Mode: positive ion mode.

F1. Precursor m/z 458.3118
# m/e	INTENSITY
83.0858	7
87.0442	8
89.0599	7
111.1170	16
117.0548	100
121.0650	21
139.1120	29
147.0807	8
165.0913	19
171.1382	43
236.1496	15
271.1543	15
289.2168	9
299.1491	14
Ion C24H44NO7+, likely [M+NH4]+ of C24H40O7; structure open. (p = 0.96). Eluted at 586 s.
Peaks: 83.0858: C6H11+; 87.0442: C4H7O2+; 111.1170: C8H15+; 117.0548: C5H9O3+; 121.0650: C8H9O+; 139.1120: C9H15O+; 147.0807: C10H11O+; 165.0913: C10H13O2+; 171.1382: C10H19O2+; 236.1496: C10H22NO5+; 271.1543: C14H23O5+; 299.1491: C15H23O6+

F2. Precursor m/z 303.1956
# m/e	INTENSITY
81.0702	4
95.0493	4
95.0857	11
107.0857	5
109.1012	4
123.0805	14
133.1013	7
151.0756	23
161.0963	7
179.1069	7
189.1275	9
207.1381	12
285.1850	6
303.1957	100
The ion is C19H27O3+. (p = 1.00). Eluted at 587 s.
Peaks: 81.0702: C6H9+; 95.0493: C6H7O+; 95.0857: C7H11+; 107.0857: C8H11+; 109.1012: C8H13+; 123.0805: C8H11O+; 133.1013: C10H13+; 151.0756: C9H11O2+; 161.0963: C11H13O+; 179.1069: C11H15O2+; 189.1275: C13H17O+; 207.1381: C13H19O2+ (loss of C6H8O); 285.1850: C19H25O2+ (loss of H2O); 303.1957: precursor

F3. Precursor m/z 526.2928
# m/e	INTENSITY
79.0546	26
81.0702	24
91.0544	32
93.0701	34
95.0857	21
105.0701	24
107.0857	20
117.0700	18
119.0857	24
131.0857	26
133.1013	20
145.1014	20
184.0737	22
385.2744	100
The ion is C27H45NO7P+. (p = 1.00). Eluted at 589 s.
Peaks: 79.0546: C6H7+; 81.0702: C6H9+; 91.0544: C7H7+; 93.0701: C7H9+; 95.0857: C7H11+; 105.0701: C8H9+; 107.0857: C8H11+; 117.0700: C9H9+; 119.0857: C9H11+; 131.0857: C10H11+; 133.1013: C10H13+; 145.1014: C11H13+; 184.0737: C5H15NO4P+; 385.2744: C25H37O3+

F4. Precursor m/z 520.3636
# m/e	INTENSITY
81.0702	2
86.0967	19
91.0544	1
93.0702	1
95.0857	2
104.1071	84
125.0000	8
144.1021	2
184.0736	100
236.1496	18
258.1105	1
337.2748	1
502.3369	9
lyso-DGTS or lyso-DGTA betaine lipid; LDGTS 20:5; C30H49NO6; [M+H]+. Double-bond position and branching are not determined. Eluted at 590 s.
Peaks: 236.1496: C10H22NO5+

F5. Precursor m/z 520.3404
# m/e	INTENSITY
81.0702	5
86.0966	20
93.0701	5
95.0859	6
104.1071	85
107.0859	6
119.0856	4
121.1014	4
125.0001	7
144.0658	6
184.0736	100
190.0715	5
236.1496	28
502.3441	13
Level 3: LPC 18:2 | C26H50NO7P | [M+H]+. Double-bond position and branching are not determined. Eluted at 592 s.
Peaks: 81.0702: C6H9+; 86.0966: C5H12N+; 93.0701: C7H9+; 95.0859: C7H11+; 104.1071: C5H14NO+; 107.0859: C8H11+; 119.0856: C9H11+; 121.1014: C9H13+; 125.0001: C2H6O4P+; 144.0658: C6H10NO3+; 184.0736: C5H15NO4P+

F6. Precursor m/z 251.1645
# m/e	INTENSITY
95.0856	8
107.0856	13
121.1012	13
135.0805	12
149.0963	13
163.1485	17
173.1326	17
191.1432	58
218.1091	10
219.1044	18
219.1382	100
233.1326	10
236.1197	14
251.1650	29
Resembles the [M+H]+ spectrum of Methyl jasmonate (CCC=CCC1C(=O)CCC1CC(=O)OC, m/z 225.1485); the precursor differs by +C2H2. Ion C15H23O3+, neutral C15H22O3. Treat the relationship as a lead only. Eluted at 592 s.
Peaks: 95.0856: C7H11+; 107.0856: C8H11+; 121.1012: C9H13+; 135.0805: C9H11O+; 149.0963: C10H13O+; 173.1326: C13H17+ (loss of C2H6O3); 191.1432: C13H19O+ (loss of C2H4O2); 219.1382: C14H19O2+ (loss of CH4O); 251.1650: precursor

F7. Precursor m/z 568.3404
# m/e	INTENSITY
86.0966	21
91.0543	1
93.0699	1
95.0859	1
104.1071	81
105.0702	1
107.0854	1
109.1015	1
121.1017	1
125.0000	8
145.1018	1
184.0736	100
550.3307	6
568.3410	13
Lipid: LPC 22:6 (C30H50NO7P, [M+H]+). The chain is known only by its carbons and double bonds. Eluted at 592 s.
Peaks: 86.0966: C5H12N+; 104.1071: C5H14NO+; 125.0000: C2H6O4P+; 184.0736: C5H15NO4P+; 550.3307: C30H49NO6P+ (loss of H2O); 568.3410: precursor

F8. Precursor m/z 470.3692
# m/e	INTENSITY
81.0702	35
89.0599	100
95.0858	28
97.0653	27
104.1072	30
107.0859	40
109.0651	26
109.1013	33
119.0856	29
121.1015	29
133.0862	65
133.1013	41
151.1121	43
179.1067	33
The ion is C23H52NO8+. (p = 1.00). Eluted at 594 s.
Peaks: 81.0702: C6H9+; 89.0599: C4H9O2+; 95.0858: C7H11+; 97.0653: C6H9O+; 107.0859: C8H11+; 109.0651: C7H9O+; 109.1013: C8H13+; 119.0856: C9H11+; 121.1015: C9H13+; 133.0862: C6H13O3+; 133.1013: C10H13+; 151.1121: C10H15O+; 179.1067: C11H15O2+

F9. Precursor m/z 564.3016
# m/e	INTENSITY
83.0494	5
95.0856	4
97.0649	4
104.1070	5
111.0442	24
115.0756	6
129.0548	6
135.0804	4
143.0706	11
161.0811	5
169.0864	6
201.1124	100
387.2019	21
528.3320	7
Ion C26H46NO12+, likely [M+NH4]+ of C26H42O12; structure open. Class: Carboxylic acids and derivatives. (p = 0.94). Eluted at 595 s.
Peaks: 83.0494: C5H7O+; 111.0442: C6H7O2+; 115.0756: C6H11O2+; 129.0548: C6H9O3+; 143.0706: C7H11O3+; 161.0811: C7H13O4+; 169.0864: C9H13O3+; 201.1124: C10H17O4+; 387.2019: C19H31O8+

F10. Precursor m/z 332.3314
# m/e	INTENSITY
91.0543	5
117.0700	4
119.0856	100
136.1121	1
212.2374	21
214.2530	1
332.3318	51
The ion is C23H42N+. (p = 1.00). Eluted at 596 s.
Peaks: 91.0543: C7H7+; 119.0856: C9H11+; 212.2374: C14H30N+; 332.3318: precursor

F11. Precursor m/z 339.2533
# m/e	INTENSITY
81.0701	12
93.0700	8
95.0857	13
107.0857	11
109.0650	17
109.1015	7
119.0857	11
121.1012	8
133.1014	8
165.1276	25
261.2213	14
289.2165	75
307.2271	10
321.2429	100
Ion C20H35O4+, likely [M+H]+ of C20H34O4; structure open. (p = 0.99). Eluted at 597 s.
Peaks: 81.0701: C6H9+; 93.0700: C7H9+; 95.0857: C7H11+; 107.0857: C8H11+; 109.0650: C7H9O+; 109.1015: C8H13+; 119.0857: C9H11+; 121.1012: C9H13+; 133.1014: C10H13+; 165.1276: C11H17O+; 261.2213: C18H29O+ (loss of C2H6O3); 289.2165: C19H29O2+ (loss of CH6O2); 307.2271: C19H31O3+ (loss of CH4O); 321.2429: C20H33O3+ (loss of H2O)

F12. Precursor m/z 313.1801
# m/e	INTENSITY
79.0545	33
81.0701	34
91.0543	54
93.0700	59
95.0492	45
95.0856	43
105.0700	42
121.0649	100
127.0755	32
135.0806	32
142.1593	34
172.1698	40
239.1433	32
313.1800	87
The ion is C20H25O3+. (p = 1.00). Eluted at 598 s.
Peaks: 79.0545: C6H7+; 81.0701: C6H9+; 91.0543: C7H7+; 93.0700: C7H9+; 95.0492: C6H7O+; 95.0856: C7H11+; 105.0700: C8H9+; 121.0649: C8H9O+; 127.0755: C7H11O2+; 135.0806: C9H11O+; 239.1433: C17H19O+ (loss of C3H6O2); 313.1800: precursor

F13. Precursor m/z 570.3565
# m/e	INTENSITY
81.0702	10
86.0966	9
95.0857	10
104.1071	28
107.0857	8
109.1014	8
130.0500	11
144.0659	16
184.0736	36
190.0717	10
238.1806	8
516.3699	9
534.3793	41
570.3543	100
LPC 22:5, C30H52NO7P, [M+H]+; lysophosphatidylcholine by its class-specific fragments. The chain is known only by its carbons and double bonds. Eluted at 599 s.
Peaks: 81.0702: C6H9+; 86.0966: C5H12N+; 95.0857: C7H11+; 104.1071: C5H14NO+; 107.0857: C8H11+; 109.1014: C8H13+; 130.0500: C5H8NO3+; 144.0659: C6H10NO3+; 184.0736: C5H15NO4P+; 238.1806: C14H24NO2+; 570.3543: precursor

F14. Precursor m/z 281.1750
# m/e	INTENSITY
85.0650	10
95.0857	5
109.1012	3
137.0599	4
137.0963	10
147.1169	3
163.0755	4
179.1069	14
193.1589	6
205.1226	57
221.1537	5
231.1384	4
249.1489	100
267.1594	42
Ion C16H25O4+, likely [M+H]+ of C16H24O4; structure open. (p = 0.96). Eluted at 601 s.
Peaks: 85.0650: C5H9O+; 95.0857: C7H11+; 137.0599: C8H9O2+; 137.0963: C9H13O+; 163.0755: C10H11O2+; 179.1069: C11H15O2+; 193.1589: C13H21O+ (loss of C3H4O3); 205.1226: C13H17O2+ (loss of C3H8O2); 221.1537: C14H21O2+ (loss of C2H4O2); 231.1384: C15H19O2+ (loss of CH6O2); 249.1489: C15H21O3+ (loss of CH4O); 267.1594: C15H23O4+ (loss of CH2)

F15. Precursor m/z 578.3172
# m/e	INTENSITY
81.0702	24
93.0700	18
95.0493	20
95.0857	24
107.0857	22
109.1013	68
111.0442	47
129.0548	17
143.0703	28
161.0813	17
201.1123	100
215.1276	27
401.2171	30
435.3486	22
Ion C27H48NO12+, likely [M+NH4]+ of C27H44O12; structure open. (p = 0.94). Eluted at 601 s.
Peaks: 81.0702: C6H9+; 93.0700: C7H9+; 95.0493: C6H7O+; 95.0857: C7H11+; 107.0857: C8H11+; 109.1013: C8H13+; 111.0442: C6H7O2+; 129.0548: C6H9O3+; 143.0703: C7H11O3+; 161.0813: C7H13O4+; 201.1123: C10H17O4+; 215.1276: C11H19O4+; 401.2171: C20H33O8+

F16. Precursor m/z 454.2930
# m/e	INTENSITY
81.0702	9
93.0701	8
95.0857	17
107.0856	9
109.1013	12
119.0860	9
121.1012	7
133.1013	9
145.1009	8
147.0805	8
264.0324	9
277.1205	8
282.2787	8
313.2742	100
LPE 16:0, C21H44NO7P, [M+H]+; lysophosphatidylethanolamine by its class-specific fragments. Eluted at 602 s.
Peaks: 81.0702: C6H9+; 93.0701: C7H9+; 95.0857: C7H11+; 107.0856: C8H11+; 109.1013: C8H13+; 119.0860: C9H11+; 121.1012: C9H13+; 133.1013: C10H13+; 145.1009: C11H13+; 147.0805: C10H11O+; 282.2787: C18H36NO+; 313.2742: C19H37O3+

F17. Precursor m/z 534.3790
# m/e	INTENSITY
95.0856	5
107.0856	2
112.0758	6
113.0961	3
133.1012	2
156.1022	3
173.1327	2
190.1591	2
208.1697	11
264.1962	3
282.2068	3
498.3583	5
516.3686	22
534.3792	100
The ion is C31H52NO6+. (p = 0.97). Eluted at 605 s.
Peaks: 95.0856: C7H11+; 107.0856: C8H11+; 112.0758: C6H10NO+; 113.0961: C7H13O+; 133.1012: C10H13+; 156.1022: C8H14NO2+; 173.1327: C13H17+; 190.1591: C13H20N+; 208.1697: C13H22NO+; 264.1962: C16H26NO2+; 282.2068: C16H28NO3+; 498.3583: C31H48NO4+ (loss of 2 H2O); 516.3686: C31H50NO5+ (loss of H2O); 534.3792: precursor

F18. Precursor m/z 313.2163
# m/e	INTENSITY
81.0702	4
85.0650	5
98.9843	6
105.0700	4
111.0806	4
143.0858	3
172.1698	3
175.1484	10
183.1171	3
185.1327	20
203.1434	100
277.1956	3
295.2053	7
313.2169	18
The ion is C21H29O2+. (p = 0.99). Eluted at 605 s.
Peaks: 85.0650: C5H9O+; 111.0806: C7H11O+; 175.1484: C13H19+; 185.1327: C14H17+; 203.1434: C14H19O+; 295.2053: C21H27O+ (loss of H2O); 313.2169: precursor

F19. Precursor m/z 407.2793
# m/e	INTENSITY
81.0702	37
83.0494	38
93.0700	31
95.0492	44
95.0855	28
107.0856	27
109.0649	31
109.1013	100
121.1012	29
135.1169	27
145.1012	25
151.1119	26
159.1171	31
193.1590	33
The ion is C24H39O5+. (p = 1.00). Eluted at 608 s.
Peaks: 81.0702: C6H9+; 83.0494: C5H7O+; 93.0700: C7H9+; 95.0492: C6H7O+; 95.0855: C7H11+; 107.0856: C8H11+; 109.0649: C7H9O+; 109.1013: C8H13+; 121.1012: C9H13+; 135.1169: C10H15+; 145.1012: C11H13+; 151.1119: C10H15O+; 159.1171: C12H15+; 193.1590: C13H21O+

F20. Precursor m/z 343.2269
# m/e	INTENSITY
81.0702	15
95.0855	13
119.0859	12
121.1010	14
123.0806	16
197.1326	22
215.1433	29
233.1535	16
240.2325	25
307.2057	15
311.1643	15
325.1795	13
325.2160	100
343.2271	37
The ion is C22H31O3+. (p = 1.00). Eluted at 608 s.
Peaks: 81.0702: C6H9+; 95.0855: C7H11+; 119.0859: C9H11+; 121.1010: C9H13+; 123.0806: C8H11O+; 197.1326: C15H17+; 215.1433: C15H19O+; 233.1535: C15H21O2+; 307.2057: C22H27O+ (loss of 2 H2O); 325.2160: C22H29O2+ (loss of H2O); 343.2271: precursor

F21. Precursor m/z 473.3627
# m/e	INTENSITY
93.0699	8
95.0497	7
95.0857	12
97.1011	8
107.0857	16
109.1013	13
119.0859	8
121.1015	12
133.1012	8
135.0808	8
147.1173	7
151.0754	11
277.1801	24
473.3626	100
The ion is C30H49O4+. (p = 1.00). Eluted at 609 s.
Peaks: 93.0699: C7H9+; 95.0497: C6H7O+; 95.0857: C7H11+; 97.1011: C7H13+; 107.0857: C8H11+; 109.1013: C8H13+; 119.0859: C9H11+; 121.1015: C9H13+; 133.1012: C10H13+; 135.0808: C9H11O+; 147.1173: C11H15+; 151.0754: C9H11O2+; 277.1801: C17H25O3+; 473.3626: precursor

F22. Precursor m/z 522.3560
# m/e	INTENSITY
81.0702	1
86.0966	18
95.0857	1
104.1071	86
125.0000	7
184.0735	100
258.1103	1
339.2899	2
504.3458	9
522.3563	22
Fragments are those of a lysophosphatidylcholine. Mass fits LPC 18:1, C26H52NO7P, as [M+H]+. Double-bond position and branching are not determined. Eluted at 610 s.
Peaks: 86.0966: C5H12N+; 104.1071: C5H14NO+; 125.0000: C2H6O4P+; 184.0735: C5H15NO4P+; 504.3458: C26H51NO6P+ (loss of H2O); 522.3563: precursor

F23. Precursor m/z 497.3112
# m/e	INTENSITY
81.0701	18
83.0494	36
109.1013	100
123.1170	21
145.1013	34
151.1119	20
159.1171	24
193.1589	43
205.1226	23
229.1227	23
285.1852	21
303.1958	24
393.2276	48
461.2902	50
The ion is C27H45O8+. (p = 0.98). Eluted at 611 s.
Peaks: 81.0701: C6H9+; 83.0494: C5H7O+; 109.1013: C8H13+; 123.1170: C9H15+; 145.1013: C11H13+; 151.1119: C10H15O+; 159.1171: C12H15+; 193.1589: C13H21O+; 205.1226: C13H17O2+; 229.1227: C15H17O2+; 303.1958: C19H27O3+; 393.2276: C22H33O6+; 461.2902: C27H41O6+ (loss of 2 H2O)

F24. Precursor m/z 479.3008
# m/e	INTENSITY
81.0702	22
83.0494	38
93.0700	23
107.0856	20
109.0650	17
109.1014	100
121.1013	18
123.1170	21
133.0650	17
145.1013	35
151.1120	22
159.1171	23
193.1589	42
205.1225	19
The ion is C27H43O7+. (p = 1.00). Eluted at 611 s.
Peaks: 81.0702: C6H9+; 83.0494: C5H7O+; 93.0700: C7H9+; 107.0856: C8H11+; 109.0650: C7H9O+; 109.1014: C8H13+; 121.1013: C9H13+; 123.1170: C9H15+; 133.0650: C9H9O+; 145.1013: C11H13+; 151.1120: C10H15O+; 159.1171: C12H15+; 193.1589: C13H21O+; 205.1225: C13H17O2+

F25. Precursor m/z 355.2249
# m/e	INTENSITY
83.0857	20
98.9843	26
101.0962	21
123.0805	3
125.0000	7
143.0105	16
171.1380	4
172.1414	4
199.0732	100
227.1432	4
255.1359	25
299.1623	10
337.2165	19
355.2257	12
Ion C16H36O6P+, likely [M+H]+ of C16H35O6P; structure open. (p = 0.96). Eluted at 616 s.
Peaks: 83.0857: C6H11+; 98.9843: H4O4P+; 101.0962: C6H13O+; 125.0000: C2H6O4P+; 143.0105: C2H8O5P+; 171.1380: C10H19O2+; 199.0732: C6H16O5P+; 255.1359: C10H24O5P+; 299.1623: C12H28O6P+ (loss of C4H8); 355.2257: precursor
Ranked candidates for C16H35O6P [M+H]+: CCCCOCCOP(=O)(OCCCC)OCCOCCCC (in silico): 22%; something else: 78%

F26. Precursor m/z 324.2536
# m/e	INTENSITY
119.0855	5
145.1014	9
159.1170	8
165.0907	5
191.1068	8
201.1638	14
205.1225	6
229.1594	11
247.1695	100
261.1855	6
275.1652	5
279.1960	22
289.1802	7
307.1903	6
The ion is C19H34NO3+. (p = 1.00). Eluted at 616 s.
Peaks: 119.0855: C9H11+; 145.1014: C11H13+; 159.1170: C12H15+; 165.0907: C10H13O2+; 229.1594: C16H21O+ (loss of C3H13NO2); 247.1695: C16H23O2+ (loss of C3H11NO); 261.1855: C17H25O2+ (loss of C2H9NO); 279.1960: C17H27O3+ (loss of C2H7N)

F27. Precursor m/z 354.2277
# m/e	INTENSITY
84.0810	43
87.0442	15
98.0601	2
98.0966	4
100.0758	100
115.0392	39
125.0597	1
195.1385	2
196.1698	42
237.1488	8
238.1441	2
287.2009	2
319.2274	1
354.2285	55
Tentative composition C19H32NO5+. (p = 0.80). Eluted at 621 s.
Peaks: 84.0810: C5H10N+; 87.0442: C4H7O2+; 100.0758: C5H10NO+; 115.0392: C5H7O3+; 196.1698: C12H22NO+; 237.1488: C14H21O3+; 354.2285: precursor

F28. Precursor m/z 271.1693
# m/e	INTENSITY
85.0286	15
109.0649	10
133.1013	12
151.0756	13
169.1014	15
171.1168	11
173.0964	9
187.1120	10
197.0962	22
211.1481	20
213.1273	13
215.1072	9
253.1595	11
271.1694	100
The ion is C18H23O2+. (p = 1.00). Eluted at 622 s.
Peaks: 85.0286: C4H5O2+; 109.0649: C7H9O+; 133.1013: C10H13+; 151.0756: C9H11O2+; 169.1014: C13H13+; 171.1168: C13H15+; 173.0964: C12H13O+ (loss of C6H10O); 187.1120: C13H15O+ (loss of C5H8O); 197.0962: C14H13O+ (loss of C4H10O); 211.1481: C16H19+ (loss of C2H4O2); 213.1273: C15H17O+ (loss of C3H6O); 215.1072: C14H15O2+ (loss of C4H8); 253.1595: C18H21O+ (loss of H2O); 271.1694: precursor

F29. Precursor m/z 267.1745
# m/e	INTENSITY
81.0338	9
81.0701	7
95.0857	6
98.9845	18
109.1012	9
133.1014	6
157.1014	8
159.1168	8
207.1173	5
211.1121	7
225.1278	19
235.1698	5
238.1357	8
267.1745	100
The ion is C19H23O+. (p = 1.00). Eluted at 624 s.
Peaks: 81.0338: C5H5O+; 81.0701: C6H9+; 95.0857: C7H11+; 109.1012: C8H13+; 133.1014: C10H13+; 157.1014: C12H13+; 159.1168: C12H15+; 207.1173: C16H15+ (loss of C3H8O); 211.1121: C15H15O+ (loss of C4H8); 225.1278: C16H17O+ (loss of C3H6); 238.1357: C17H18O+•; 267.1745: precursor
Ranked candidates for C19H24O2 [M+H-H2O]+: Methyltrienolone, CC1(O)CCC2C3CCC4=CC(=O)CCC4=C3C=CC21C: 16%; C=C1CC23C=CC4=C(CO)C(=O)CCC4(C)C2CCC1C3: 4%; 16-Oxocafestol, CC12CCc3occc3C1CCC13CC(=O)C(CCC12)C3: 4%; something else: 76%

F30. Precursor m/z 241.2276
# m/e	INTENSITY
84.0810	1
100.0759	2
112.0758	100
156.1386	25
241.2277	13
The ion is C14H29N2O+. (p = 0.99). Eluted at 624 s.
Peaks: 112.0758: C6H10NO+; 156.1386: C9H18NO+ (loss of C5H11N); 241.2277: precursor
Ranked candidates for C14H28N2O [M+H]+: N,N-dibutylpiperidine-1-carboxamide, CCCCN(CCCC)C(=O)N1CCCCC1: 30%; something else: 70%

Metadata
Source given for the study: Ocean Environmental Samples
Mass spectrometer: Q Exactive
Sample: method: Q Exactive LC-MS
Project: 220420 PlumesBlooms EnvMetabOrbi
